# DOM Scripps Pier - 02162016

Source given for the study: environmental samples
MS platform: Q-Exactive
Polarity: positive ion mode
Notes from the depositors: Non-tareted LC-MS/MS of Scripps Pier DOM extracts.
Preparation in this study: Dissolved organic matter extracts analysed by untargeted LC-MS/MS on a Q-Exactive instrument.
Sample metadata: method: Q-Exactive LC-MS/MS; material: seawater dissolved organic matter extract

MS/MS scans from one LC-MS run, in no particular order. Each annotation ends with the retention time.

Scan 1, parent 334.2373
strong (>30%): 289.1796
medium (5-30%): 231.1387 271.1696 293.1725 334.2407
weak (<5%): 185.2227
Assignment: Ion formula C20H32NO3+; adduct and structure open. Confidence 0.91. Retention 7.27 min.
Fragment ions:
  231.1387 = C15H19O2+ (loss of C5H13NO)
  271.1696 = C18H23O2+ (loss of C2H9NO)
  289.1796 = C18H25O3+ (loss of C2H7N)
  334.2407 = C20H32NO3+ precursor

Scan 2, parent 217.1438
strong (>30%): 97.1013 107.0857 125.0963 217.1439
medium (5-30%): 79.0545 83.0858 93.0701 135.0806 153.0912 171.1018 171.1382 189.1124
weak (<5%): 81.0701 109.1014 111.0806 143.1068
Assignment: Ion formula C11H21O4+; adduct and structure open. Confidence 1.00. Retention 8.03 min.
Fragment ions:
  79.0545 = C6H7+ (loss of C5H14O4)
  81.0701 = C6H9+ (loss of C5H12O4)
  83.0858 = C6H11+ (loss of C5H10O4)
  93.0701 = C7H9+ (loss of C4H12O4)
  97.1013 = C7H13+ (loss of C4H8O4)
  107.0857 = C8H11+ (loss of C3H10O4)
  125.0963 = C8H13O+ (loss of C3H8O3)
  135.0806 = C9H11O+ (loss of C2H10O3)
  143.1068 = C8H15O2+ (loss of C3H6O2)
  153.0912 = C9H13O2+ (loss of C2H8O2)
  171.1018 = C9H15O3+ (loss of C2H6O)
  171.1382 = C10H19O2+ (loss of CH2O2)
  189.1124 = C9H17O4+ (loss of C2H4)
  217.1439 = C11H21O4+ precursor

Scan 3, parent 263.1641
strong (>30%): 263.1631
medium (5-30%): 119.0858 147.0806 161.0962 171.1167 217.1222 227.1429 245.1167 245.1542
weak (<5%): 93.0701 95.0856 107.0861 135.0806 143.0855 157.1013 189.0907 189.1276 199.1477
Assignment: Ion formula C16H23O3+; adduct and structure open. Confidence 1.00. Retention 7.68 min.
Ranked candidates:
  CC1CCCC=CC2CC(O)CC2C(O)C=CC(=O)O1 as [M+H-H2O]+ (30%)
  C=C1C(=O)OC2CC(C)C3=CCC(C)(O)C3CC12C as [M+H]+ (3%)
  C=C1C(=O)OC2C1CCC1(C)CC13CCC(C)(O)C23 as [M+H]+ (3%)
  something else (64%)
Fragment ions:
  93.0701 = C7H9+ (loss of C9H14O3)
  95.0856 = C7H11+ (loss of C9H12O3)
  107.0861 = C8H11+ (loss of C8H12O3)
  119.0858 = C9H11+ (loss of C7H12O3)
  135.0806 = C9H11O+ (loss of C7H12O2)
  143.0855 = C11H11+ (loss of C5H12O3)
  147.0806 = C10H11O+ (loss of C6H12O2)
  157.1013 = C12H13+ (loss of C4H10O3)
  161.0962 = C11H13O+ (loss of C5H10O2)
  171.1167 = C13H15+ (loss of C3H8O3)
  189.0907 = C12H13O2+ (loss of C4H10O)
  189.1276 = C13H17O+ (loss of C3H6O2)
  199.1477 = C15H19+ (loss of CH2O2 + H2O)
  217.1222 = C14H17O2+ (loss of C2H6O)
  227.1429 = C16H19O+ (loss of 2 H2O)
  245.1542 = C16H21O2+ (loss of H2O)
  263.1631 = C16H23O3+ precursor

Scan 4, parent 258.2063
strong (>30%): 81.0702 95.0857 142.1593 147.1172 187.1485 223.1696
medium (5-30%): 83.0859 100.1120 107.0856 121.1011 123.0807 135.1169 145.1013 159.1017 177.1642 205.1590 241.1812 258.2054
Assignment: Ion formula C14H28NO3+; adduct and structure open. Confidence 1.00. Retention 7.09 min.
Fragment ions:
  81.0702 = C6H9+ (loss of C8H19NO3)
  83.0859 = C6H11+ (loss of C8H17NO3)
  95.0857 = C7H11+ (loss of C7H17NO3)
  107.0856 = C8H11+ (loss of C6H17NO3)
  121.1011 = C9H13+ (loss of C5H15NO3)
  123.0807 = C8H11O+ (loss of C6H17NO2)
  135.1169 = C10H15+ (loss of C4H13NO3)
  145.1013 = C11H13+ (loss of C3H15NO3)
  147.1172 = C11H15+ (loss of C3H13NO3)
  159.1017 = C8H15O3+ (loss of C6H13N)
  177.1642 = C13H21+ (loss of CH7NO3)
  187.1485 = C14H19+ (loss of H9NO3)
  205.1590 = C14H21O+ (loss of 2 H2O + NH3)
  223.1696 = C14H23O2+ (loss of H2O + NH3)
  241.1812 = C14H25O3+ (loss of NH3)
  258.2054 = C14H28NO3+ precursor

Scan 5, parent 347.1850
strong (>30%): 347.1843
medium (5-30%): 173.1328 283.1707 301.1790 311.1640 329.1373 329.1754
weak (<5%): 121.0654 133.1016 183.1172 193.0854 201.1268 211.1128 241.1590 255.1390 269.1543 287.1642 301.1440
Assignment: Ion formula C20H27O5+; adduct and structure open. Confidence 0.99. Retention 7.11 min.
Fragment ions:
  121.0654 = C8H9O+
  133.1016 = C10H13+
  173.1328 = C13H17+ (loss of C7H10O5)
  183.1172 = C14H15+ (loss of C6H12O5)
  193.0854 = C11H13O3+ (loss of C9H14O2)
  201.1268 = C14H17O+ (loss of C6H10O4)
  211.1128 = C15H15O+ (loss of C5H12O4)
  241.1590 = C17H21O+ (loss of C3H6O4)
  255.1390 = C17H19O2+ (loss of C3H8O3)
  269.1543 = C18H21O2+ (loss of C2H6O3)
  283.1707 = C19H23O2+ (loss of CH2O2 + H2O)
  287.1642 = C18H23O3+ (loss of C2H4O2)
  301.1440 = C18H21O4+ (loss of C2H6O)
  311.1640 = C20H23O3+ (loss of 2 H2O)
  329.1754 = C20H25O4+ (loss of H2O)
  347.1843 = C20H27O5+ precursor

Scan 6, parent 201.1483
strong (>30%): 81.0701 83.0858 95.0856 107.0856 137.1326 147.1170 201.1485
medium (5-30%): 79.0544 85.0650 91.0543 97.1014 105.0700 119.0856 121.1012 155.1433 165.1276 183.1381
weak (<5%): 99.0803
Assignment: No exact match. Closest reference: Brassylic acid, O=C(O)CCCCCCCCCCCC(=O)O ([M+H-H2O]+ 227.1642), shifted by -26.0157 (-C2H2). (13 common, 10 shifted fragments) Ion formula C11H21O3+. The scaffold is a hypothesis. Retention 7.37 min.
Fragment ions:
  79.0544 = C6H7+ (loss of C5H14O3)
  81.0701 = C6H9+ (loss of C5H12O3)
  83.0858 = C6H11+ (loss of C5H10O3)
  85.0650 = C5H9O+ (loss of C6H12O2)
  91.0543 = C7H7+ (loss of C4H14O3)
  95.0856 = C7H11+ (loss of C4H10O3)
  97.1014 = C7H13+ (loss of C4H8O3)
  99.0803 = C6H11O+ (loss of C5H10O2)
  105.0700 = C8H9+ (loss of C3H12O3)
  107.0856 = C8H11+ (loss of C3H10O3)
  119.0856 = C9H11+ (loss of C2H10O3)
  121.1012 = C9H13+ (loss of C2H8O3)
  137.1326 = C10H17+ (loss of CH2O2 + H2O)
  147.1170 = C11H15+ (loss of 3 H2O)
  155.1433 = C10H19O+ (loss of CH2O2)
  165.1276 = C11H17O+ (loss of 2 H2O)
  183.1381 = C11H19O2+ (loss of H2O)
  201.1485 = C11H21O3+ precursor

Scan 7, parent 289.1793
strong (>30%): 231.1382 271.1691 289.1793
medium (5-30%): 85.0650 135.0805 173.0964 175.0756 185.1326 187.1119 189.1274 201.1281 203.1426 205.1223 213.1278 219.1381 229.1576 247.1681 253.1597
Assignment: Ion formula C18H25O3+; adduct and structure open. Confidence 1.00. Retention 7.25 min.
Fragment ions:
  85.0650 = C5H9O+
  135.0805 = C9H11O+ (loss of C9H14O2)
  173.0964 = C12H13O+ (loss of C6H12O2)
  175.0756 = C11H11O2+ (loss of C7H14O)
  185.1326 = C14H17+ (loss of C4H8O3)
  187.1119 = C13H15O+ (loss of C5H10O2)
  189.1274 = C13H17O+ (loss of C5H8O2)
  201.1281 = C14H17O+ (loss of C4H8O2)
  203.1426 = C14H19O+ (loss of C4H6O2)
  205.1223 = C13H17O2+ (loss of C5H8O)
  213.1278 = C15H17O+ (loss of C3H8O2)
  219.1381 = C14H19O2+ (loss of C4H6O)
  231.1382 = C15H19O2+ (loss of C3H6O)
  253.1597 = C18H21O+ (loss of 2 H2O)
  271.1691 = C18H23O2+ (loss of H2O)
  289.1793 = C18H25O3+ precursor

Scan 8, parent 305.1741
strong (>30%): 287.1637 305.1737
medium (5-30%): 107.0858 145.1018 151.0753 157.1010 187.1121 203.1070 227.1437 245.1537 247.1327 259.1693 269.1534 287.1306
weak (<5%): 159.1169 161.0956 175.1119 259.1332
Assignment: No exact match. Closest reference: parthenolide, C=C1C(=O)OC2C1CCC(C)=CCCC1(C)OC21 ([M+H]+ 249.1485), shifted by +56.0262 (+C3H4O). (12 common, 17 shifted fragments) Likely C18H24O4, observed as [M+H]+. The formula is firmer than the structure. Retention 7.48 min.
Fragment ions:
  107.0858 = C8H11+ (loss of C10H14O4)
  145.1018 = C11H13+ (loss of C7H12O4)
  151.0753 = C9H11O2+ (loss of C9H14O2)
  157.1010 = C12H13+ (loss of C6H12O4)
  159.1169 = C12H15+ (loss of C6H10O4)
  161.0956 = C11H13O+ (loss of C7H12O3)
  175.1119 = C12H15O+ (loss of C6H10O3)
  187.1121 = C13H15O+ (loss of C5H10O3)
  203.1070 = C13H15O2+ (loss of C5H10O2)
  227.1437 = C16H19O+ (loss of C2H6O3)
  245.1537 = C16H21O2+ (loss of C2H4O2)
  247.1327 = C15H19O3+ (loss of C3H6O)
  259.1332 = C16H19O3+ (loss of C2H6O)
  259.1693 = C17H23O2+ (loss of CH2O2)
  269.1534 = C18H21O2+ (loss of 2 H2O)
  287.1637 = C18H23O3+ (loss of H2O)
  305.1737 = C18H25O4+ precursor

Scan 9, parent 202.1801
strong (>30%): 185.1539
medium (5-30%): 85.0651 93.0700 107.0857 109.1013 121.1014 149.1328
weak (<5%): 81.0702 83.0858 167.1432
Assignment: Ion formula C11H24NO2+; adduct and structure open. Confidence 1.00. Retention 7.63 min.
Fragment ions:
  81.0702 = C6H9+ (loss of C5H15NO2)
  85.0651 = C5H9O+ (loss of C6H15NO)
  93.0700 = C7H9+ (loss of C4H15NO2)
  107.0857 = C8H11+ (loss of C3H13NO2)
  109.1013 = C8H13+ (loss of C3H11NO2)
  121.1014 = C9H13+ (loss of C2H11NO2)
  149.1328 = C11H17+ (loss of 2 H2O + NH3)
  167.1432 = C11H19O+ (loss of H2O + NH3)
  185.1539 = C11H21O2+ (loss of NH3)

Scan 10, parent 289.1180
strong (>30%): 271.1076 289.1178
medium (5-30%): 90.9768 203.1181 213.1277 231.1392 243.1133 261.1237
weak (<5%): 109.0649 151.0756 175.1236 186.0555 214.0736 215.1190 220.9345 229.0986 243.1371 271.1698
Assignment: Likely formula C15H16N2O4 ([M+H]+, ion C15H17N2O4+). Confidence 0.93. Retention 7.67 min.
Ranked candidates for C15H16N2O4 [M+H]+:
  Apaziquone, Cn1c(C=CCO)c(CO)c2c1C(=O)C=C(N1CC1)C2=O (38%)
  Cc1cc2c(n1C)CCCc1c-2[nH]c(=O)c(C(=O)O)c1O (3%)
  something else (59%)
Fragment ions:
  109.0649 = C7H9O+ (loss of C8H8N2O3)
  151.0756 = C9H11O2+ (loss of C6H6N2O2)
  175.1236 = C11H15N2+ (loss of C4H2O4)
  186.0555 = C11H8NO2+ (loss of C4H9NO2)
  203.1181 = C12H15N2O+ (loss of C3H2O3)
  215.1190 = C13H15N2O+ (loss of C2H2O3)
  243.1133 = C14H15N2O2+ (loss of CH2O2)
  261.1237 = C14H17N2O3+ (loss of CO)
  271.1076 = C15H15N2O3+ (loss of H2O)
  289.1178 = C15H17N2O4+ precursor

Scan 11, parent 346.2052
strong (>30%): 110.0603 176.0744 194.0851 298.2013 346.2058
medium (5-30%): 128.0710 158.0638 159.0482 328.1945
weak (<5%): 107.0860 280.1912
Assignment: Best ion formula, uncertain: C17H32NO4S+. Confidence 0.87. Retention 8.13 min.
Fragment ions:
  110.0603 = C6H8NO+
  128.0710 = C6H10NO2+
  158.0638 = C7H12NOS+ (loss of C10H20O3)
  159.0482 = C7H11O2S+ (loss of C10H21NO2)
  176.0744 = C7H14NO2S+ (loss of C10H18O2)
  194.0851 = C7H16NO3S+ (loss of C10H16O)
  280.1912 = C16H26NO3+ (loss of CH6OS)
  298.2013 = C16H28NO4+ (loss of CH4S)
  328.1945 = C17H30NO3S+ (loss of H2O)
  346.2058 = C17H32NO4S+ precursor

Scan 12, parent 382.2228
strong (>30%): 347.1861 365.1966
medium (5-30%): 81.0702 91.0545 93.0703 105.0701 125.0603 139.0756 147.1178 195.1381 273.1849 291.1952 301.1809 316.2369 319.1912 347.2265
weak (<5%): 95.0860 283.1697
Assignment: Likely formula C20H28O6 ([M+NH4]+, ion C20H32NO6+). Confidence 0.95. Retention 8.11 min.
Fragment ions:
  81.0702 = C6H9+
  91.0545 = C7H7+
  93.0703 = C7H9+
  95.0860 = C7H11+
  105.0701 = C8H9+
  125.0603 = C7H9O2+
  139.0756 = C8H11O2+
  147.1178 = C11H15+
  195.1381 = C12H19O2+ (loss of C8H13NO4)
  273.1849 = C18H25O2+ (loss of C2H7NO4)
  283.1697 = C19H23O2+ (loss of CH9NO4)
  291.1952 = C18H27O3+ (loss of C2H5NO3)
  301.1809 = C19H25O3+ (loss of CH7NO3)
  319.1912 = C19H27O4+ (loss of CH5NO2)
  347.1861 = C20H27O5+ (loss of H2O + NH3)
  365.1966 = C20H29O6+ (loss of NH3)

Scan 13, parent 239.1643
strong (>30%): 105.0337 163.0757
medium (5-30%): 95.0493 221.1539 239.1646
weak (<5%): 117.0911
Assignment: Ion formula C14H23O3+; adduct and structure open. Confidence 0.96. Retention 7.54 min.
Fragment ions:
  95.0493 = C6H7O+ (loss of C8H16O2)
  105.0337 = C7H5O+ (loss of C7H18O2)
  221.1539 = C14H21O2+ (loss of H2O)
  239.1646 = C14H23O3+ precursor

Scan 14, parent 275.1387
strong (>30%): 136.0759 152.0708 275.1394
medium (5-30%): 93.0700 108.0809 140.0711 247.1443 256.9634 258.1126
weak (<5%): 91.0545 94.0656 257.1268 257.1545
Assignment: Ion formula C15H19N2O3+; adduct and structure open. Confidence 1.00. Retention 7.14 min.
Fragment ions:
  91.0545 = C7H7+ (loss of C8H12N2O3)
  93.0700 = C7H9+ (loss of C8H10N2O3)
  108.0809 = C7H10N+ (loss of C8H9NO3)
  136.0759 = C8H10NO+ (loss of C7H9NO2)
  140.0711 = C7H10NO2+ (loss of C8H9NO)
  152.0708 = C8H10NO2+ (loss of C7H9NO)
  247.1443 = C14H19N2O2+ (loss of CO)
  258.1126 = C15H16NO3+ (loss of NH3)
  275.1394 = C15H19N2O3+ precursor

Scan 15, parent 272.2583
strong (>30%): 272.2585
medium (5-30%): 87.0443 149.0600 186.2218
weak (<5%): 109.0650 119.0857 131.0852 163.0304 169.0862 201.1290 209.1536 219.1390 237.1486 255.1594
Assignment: Ion formula C16H34NO2+; adduct and structure open. Confidence 0.93. Retention 7.79 min.
Ranked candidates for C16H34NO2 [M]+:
  3-carboxypropyl-decyl-dimethylazanium, CCCCCCCCCC[N+](C)(C)CCCC(=O)O (39%)
  2-acetyloxyethyl-decyl-dimethylazanium, CCCCCCCCCC[N+](C)(C)CCOC(C)=O (4%)
  something else (57%)
Fragment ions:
  87.0443 = C4H7O2+ (loss of C12H27N)
  119.0857 = C9H11+ (loss of C7H23NO2)
  186.2218 = C12H28N+ (loss of C4H6O2)
  272.2585 = C16H34NO2+ precursor

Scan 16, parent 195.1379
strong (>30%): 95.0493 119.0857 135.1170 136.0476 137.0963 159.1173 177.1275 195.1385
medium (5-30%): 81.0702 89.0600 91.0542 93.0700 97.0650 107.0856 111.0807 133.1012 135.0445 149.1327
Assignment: Ion formula C12H19O2+; adduct and structure open. Confidence 1.00. Retention 7.20 min.
Fragment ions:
  81.0702 = C6H9+ (loss of C6H10O2)
  91.0542 = C7H7+ (loss of C5H12O2)
  93.0700 = C7H9+ (loss of C5H10O2)
  95.0493 = C6H7O+ (loss of C6H12O)
  97.0650 = C6H9O+ (loss of C6H10O)
  107.0856 = C8H11+ (loss of C4H8O2)
  111.0807 = C7H11O+ (loss of C5H8O)
  119.0857 = C9H11+ (loss of C3H8O2)
  133.1012 = C10H13+ (loss of C2H6O2)
  135.1170 = C10H15+ (loss of C2H4O2)
  137.0963 = C9H13O+ (loss of C3H6O)
  149.1327 = C11H17+ (loss of CH2O2)
  159.1173 = C12H15+ (loss of 2 H2O)
  177.1275 = C12H17O+ (loss of H2O)
  195.1385 = C12H19O2+ precursor

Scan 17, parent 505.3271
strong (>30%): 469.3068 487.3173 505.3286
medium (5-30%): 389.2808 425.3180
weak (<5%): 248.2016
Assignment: Ion formula C28H45N2O6+; adduct and structure open. Confidence 0.97. Retention 7.27 min.
Fragment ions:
  389.2808 = C23H37N2O3+ (loss of C5H8O3)
  425.3180 = C27H41N2O2+ (loss of CH4O4)
  469.3068 = C28H41N2O4+ (loss of 2 H2O)
  487.3173 = C28H43N2O5+ (loss of H2O)
  505.3286 = C28H45N2O6+ precursor

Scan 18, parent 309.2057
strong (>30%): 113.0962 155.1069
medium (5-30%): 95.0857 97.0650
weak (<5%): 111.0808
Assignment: Ion formula C18H29O4+; adduct and structure open. Class: Organooxygen compounds. Confidence 0.99. Retention 7.89 min.
Fragment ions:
  95.0857 = C7H11+
  97.0650 = C6H9O+
  113.0962 = C7H13O+ (loss of C11H16O3)
  155.1069 = C9H15O2+ (loss of C9H14O2)

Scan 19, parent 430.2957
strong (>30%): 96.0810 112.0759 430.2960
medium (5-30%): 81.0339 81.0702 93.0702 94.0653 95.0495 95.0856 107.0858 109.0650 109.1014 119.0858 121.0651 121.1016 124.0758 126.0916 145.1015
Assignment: Ion formula C26H40NO4+; adduct and structure open. Confidence 1.00. Retention 8.12 min.
Fragment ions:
  81.0339 = C5H5O+
  81.0702 = C6H9+
  93.0702 = C7H9+
  94.0653 = C6H8N+
  95.0495 = C6H7O+
  95.0856 = C7H11+
  96.0810 = C6H10N+
  107.0858 = C8H11+
  109.0650 = C7H9O+
  109.1014 = C8H13+
  112.0759 = C6H10NO+
  119.0858 = C9H11+
  121.0651 = C8H9O+
  121.1016 = C9H13+
  124.0758 = C7H10NO+
  126.0916 = C7H12NO+
  145.1015 = C11H13+
  430.2960 = C26H40NO4+ precursor

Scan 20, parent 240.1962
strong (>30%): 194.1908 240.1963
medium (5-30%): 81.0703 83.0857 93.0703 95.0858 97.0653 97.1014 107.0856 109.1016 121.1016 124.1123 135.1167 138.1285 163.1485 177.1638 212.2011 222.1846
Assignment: Ion formula C14H26NO2+; adduct and structure open. Confidence 1.00. Retention 8.16 min.
Fragment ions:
  81.0703 = C6H9+ (loss of C8H17NO2)
  83.0857 = C6H11+ (loss of C8H15NO2)
  93.0703 = C7H9+ (loss of C7H17NO2)
  95.0858 = C7H11+ (loss of C7H15NO2)
  97.0653 = C6H9O+ (loss of C8H17NO)
  97.1014 = C7H13+ (loss of C7H13NO2)
  107.0856 = C8H11+ (loss of C6H15NO2)
  109.1016 = C8H13+ (loss of C6H13NO2)
  121.1016 = C9H13+ (loss of C5H13NO2)
  124.1123 = C8H14N+ (loss of C6H12O2)
  135.1167 = C10H15+ (loss of C4H11NO2)
  138.1285 = C9H16N+ (loss of C5H10O2)
  163.1485 = C12H19+ (loss of C2H7NO2)
  177.1638 = C13H21+ (loss of CH5NO2)
  194.1908 = C13H24N+ (loss of CH2O2)
  212.2011 = C13H26NO+ (loss of CO)
  240.1963 = C14H26NO2+ precursor

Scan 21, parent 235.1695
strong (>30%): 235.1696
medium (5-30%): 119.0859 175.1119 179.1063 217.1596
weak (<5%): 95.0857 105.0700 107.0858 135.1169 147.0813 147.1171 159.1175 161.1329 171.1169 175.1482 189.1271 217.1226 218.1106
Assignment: Ion formula C15H23O2+; adduct and structure open. Confidence 1.00. Retention 7.96 min.
Fragment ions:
  95.0857 = C7H11+ (loss of C8H12O2)
  105.0700 = C8H9+ (loss of C7H14O2)
  107.0858 = C8H11+ (loss of C7H12O2)
  119.0859 = C9H11+ (loss of C6H12O2)
  135.1169 = C10H15+ (loss of C5H8O2)
  147.0813 = C10H11O+ (loss of C5H12O)
  147.1171 = C11H15+ (loss of C4H8O2)
  159.1175 = C12H15+ (loss of C3H8O2)
  161.1329 = C12H17+ (loss of C3H6O2)
  171.1169 = C13H15+ (loss of C2H8O2)
  175.1119 = C12H15O+ (loss of C3H8O)
  175.1482 = C13H19+ (loss of C2H4O2)
  179.1063 = C11H15O2+ (loss of C4H8)
  189.1271 = C13H17O+ (loss of C2H6O)
  217.1596 = C15H21O+ (loss of H2O)
  235.1696 = C15H23O2+ precursor

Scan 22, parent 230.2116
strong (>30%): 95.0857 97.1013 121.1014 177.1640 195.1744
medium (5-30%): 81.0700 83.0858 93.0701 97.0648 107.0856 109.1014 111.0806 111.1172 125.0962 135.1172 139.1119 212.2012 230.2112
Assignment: Ion formula C13H28NO2+; adduct and structure open. Class: Fatty Acyls. Confidence 0.99. Retention 7.63 min.
Fragment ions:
  81.0700 = C6H9+ (loss of C7H19NO2)
  83.0858 = C6H11+ (loss of C7H17NO2)
  93.0701 = C7H9+ (loss of C6H19NO2)
  95.0857 = C7H11+ (loss of C6H17NO2)
  97.0648 = C6H9O+ (loss of C7H19NO)
  97.1013 = C7H13+ (loss of C6H15NO2)
  107.0856 = C8H11+ (loss of C5H17NO2)
  109.1014 = C8H13+ (loss of C5H15NO2)
  111.0806 = C7H11O+ (loss of C6H17NO)
  111.1172 = C8H15+ (loss of C5H13NO2)
  121.1014 = C9H13+ (loss of C4H15NO2)
  125.0962 = C8H13O+ (loss of C5H15NO)
  135.1172 = C10H15+ (loss of C3H13NO2)
  177.1640 = C13H21+ (loss of 2 H2O + NH3)
  195.1744 = C13H23O+ (loss of H2O + NH3)
  212.2012 = C13H26NO+ (loss of H2O)
  230.2112 = C13H28NO2+ precursor

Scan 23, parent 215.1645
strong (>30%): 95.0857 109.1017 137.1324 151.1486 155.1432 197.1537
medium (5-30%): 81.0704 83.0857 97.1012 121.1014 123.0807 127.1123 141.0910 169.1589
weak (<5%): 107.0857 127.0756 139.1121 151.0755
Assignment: Likely formula C12H22O3 ([M+H]+, ion C12H23O3+). Confidence 0.97. Retention 7.85 min.
Fragment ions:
  81.0704 = C6H9+ (loss of C6H14O3)
  83.0857 = C6H11+ (loss of C6H12O3)
  95.0857 = C7H11+ (loss of C5H12O3)
  97.1012 = C7H13+ (loss of C5H10O3)
  109.1017 = C8H13+ (loss of C4H10O3)
  121.1014 = C9H13+ (loss of C3H10O3)
  127.0756 = C7H11O2+ (loss of C5H12O)
  127.1123 = C8H15O+ (loss of C4H8O2)
  137.1324 = C10H17+ (loss of C2H6O3)
  141.0910 = C8H13O2+ (loss of C4H10O)
  151.1486 = C11H19+ (loss of CH2O2 + H2O)
  155.1432 = C10H19O+ (loss of C2H4O2)
  169.1589 = C11H21O+ (loss of CH2O2)
  197.1537 = C12H21O2+ (loss of H2O)

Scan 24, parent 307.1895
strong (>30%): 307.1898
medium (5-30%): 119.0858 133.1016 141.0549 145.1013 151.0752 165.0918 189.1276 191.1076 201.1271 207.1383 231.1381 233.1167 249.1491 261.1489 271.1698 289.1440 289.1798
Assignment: Ion formula C18H27O4+; adduct and structure open. Confidence 1.00. Retention 7.21 min.
Fragment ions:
  119.0858 = C9H11+ (loss of C9H16O4)
  133.1016 = C10H13+ (loss of C8H14O4)
  141.0549 = C7H9O3+ (loss of C11H18O)
  145.1013 = C11H13+ (loss of C7H14O4)
  151.0752 = C9H11O2+ (loss of C9H16O2)
  165.0918 = C10H13O2+ (loss of C8H14O2)
  189.1276 = C13H17O+ (loss of C5H10O3)
  191.1076 = C12H15O2+ (loss of C6H12O2)
  201.1271 = C14H17O+ (loss of C4H10O3)
  207.1383 = C13H19O2+ (loss of C5H8O2)
  231.1381 = C15H19O2+ (loss of C3H8O2)
  233.1167 = C14H17O3+ (loss of C4H10O)
  249.1491 = C15H21O3+ (loss of C3H6O)
  261.1489 = C16H21O3+ (loss of C2H6O)
  271.1698 = C18H23O2+ (loss of 2 H2O)
  289.1798 = C18H25O3+ (loss of H2O)
  307.1898 = C18H27O4+ precursor

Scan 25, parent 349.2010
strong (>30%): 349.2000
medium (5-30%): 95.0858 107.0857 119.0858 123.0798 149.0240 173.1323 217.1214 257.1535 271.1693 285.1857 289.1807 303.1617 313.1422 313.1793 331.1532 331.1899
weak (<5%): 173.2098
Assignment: Ion formula C20H29O5+; adduct and structure open. Confidence 0.97. Retention 7.80 min.
Fragment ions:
  95.0858 = C7H11+
  107.0857 = C8H11+
  119.0858 = C9H11+
  123.0798 = C8H11O+
  149.0240 = C8H5O3+
  173.1323 = C13H17+ (loss of C7H12O5)
  257.1535 = C17H21O2+ (loss of C3H8O3)
  271.1693 = C18H23O2+ (loss of C2H6O3)
  285.1857 = C19H25O2+ (loss of CH2O2 + H2O)
  289.1807 = C18H25O3+ (loss of C2H4O2)
  313.1793 = C20H25O3+ (loss of 2 H2O)
  331.1899 = C20H27O4+ (loss of H2O)
  349.2000 = C20H29O5+ precursor

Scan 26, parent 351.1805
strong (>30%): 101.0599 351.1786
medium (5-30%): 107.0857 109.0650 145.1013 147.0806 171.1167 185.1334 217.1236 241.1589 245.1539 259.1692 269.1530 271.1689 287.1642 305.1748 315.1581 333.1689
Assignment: Likely formula C19H26O6 ([M+H]+, ion C19H27O6+). Confidence 0.82. Retention 7.16 min.
Fragment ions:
  101.0599 = C5H9O2+
  107.0857 = C8H11+
  109.0650 = C7H9O+
  145.1013 = C11H13+
  147.0806 = C10H11O+
  171.1167 = C13H15+ (loss of C6H12O6)
  185.1334 = C14H17+ (loss of C5H10O6)
  217.1236 = C14H17O2+ (loss of C5H10O4)
  241.1589 = C17H21O+ (loss of C2H6O5)
  245.1539 = C16H21O2+ (loss of C3H6O4)
  259.1692 = C17H23O2+ (loss of C2H4O4)
  269.1530 = C18H21O2+ (loss of CH6O4)
  271.1689 = C18H23O2+ (loss of CH4O4)
  287.1642 = C18H23O3+ (loss of CH2O2 + H2O)
  305.1748 = C18H25O4+ (loss of CH2O2)
  333.1689 = C19H25O5+ (loss of H2O)
  351.1786 = C19H27O6+ precursor

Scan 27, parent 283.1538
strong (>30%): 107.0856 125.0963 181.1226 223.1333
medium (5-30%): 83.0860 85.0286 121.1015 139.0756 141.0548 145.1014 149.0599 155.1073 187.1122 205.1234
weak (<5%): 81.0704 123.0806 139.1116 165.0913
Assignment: Ion formula C15H23O5+; adduct and structure open. Confidence 1.00. Retention 7.97 min.
Fragment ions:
  81.0704 = C6H9+
  83.0860 = C6H11+
  85.0286 = C4H5O2+ (loss of C11H18O3)
  107.0856 = C8H11+ (loss of C7H12O5)
  121.1015 = C9H13+ (loss of C6H10O5)
  123.0806 = C8H11O+ (loss of C7H12O4)
  125.0963 = C8H13O+ (loss of C7H10O4)
  139.0756 = C8H11O2+ (loss of C7H12O3)
  139.1116 = C9H15O+ (loss of C6H8O4)
  141.0548 = C7H9O3+ (loss of C8H14O2)
  145.1014 = C11H13+ (loss of C4H10O5)
  149.0599 = C9H9O2+ (loss of C6H14O3)
  155.1073 = C9H15O2+ (loss of C6H8O3)
  165.0913 = C10H13O2+ (loss of C5H10O3)
  181.1226 = C11H17O2+ (loss of C4H6O3)
  187.1122 = C13H15O+ (loss of C2H8O4)
  205.1234 = C13H17O2+ (loss of C2H6O3)
  223.1333 = C13H19O3+ (loss of C2H4O2)

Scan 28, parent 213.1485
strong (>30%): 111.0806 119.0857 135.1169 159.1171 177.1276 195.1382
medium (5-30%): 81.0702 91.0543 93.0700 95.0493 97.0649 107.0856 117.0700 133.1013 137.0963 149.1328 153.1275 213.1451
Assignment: Ion formula C12H21O3+; adduct and structure open. Confidence 1.00. Retention 7.19 min.
Fragment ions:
  81.0702 = C6H9+ (loss of C6H12O3)
  91.0543 = C7H7+ (loss of C5H14O3)
  93.0700 = C7H9+ (loss of C5H12O3)
  95.0493 = C6H7O+ (loss of C6H14O2)
  97.0649 = C6H9O+ (loss of C6H12O2)
  107.0856 = C8H11+ (loss of C4H10O3)
  111.0806 = C7H11O+ (loss of C5H10O2)
  117.0700 = C9H9+ (loss of C3H12O3)
  119.0857 = C9H11+ (loss of C3H10O3)
  133.1013 = C10H13+ (loss of C2H8O3)
  135.1169 = C10H15+ (loss of C2H6O3)
  137.0963 = C9H13O+ (loss of C3H8O2)
  149.1328 = C11H17+ (loss of CH2O2 + H2O)
  153.1275 = C10H17O+ (loss of C2H4O2)
  159.1171 = C12H15+ (loss of 3 H2O)
  177.1276 = C12H17O+ (loss of 2 H2O)
  195.1382 = C12H19O2+ (loss of H2O)
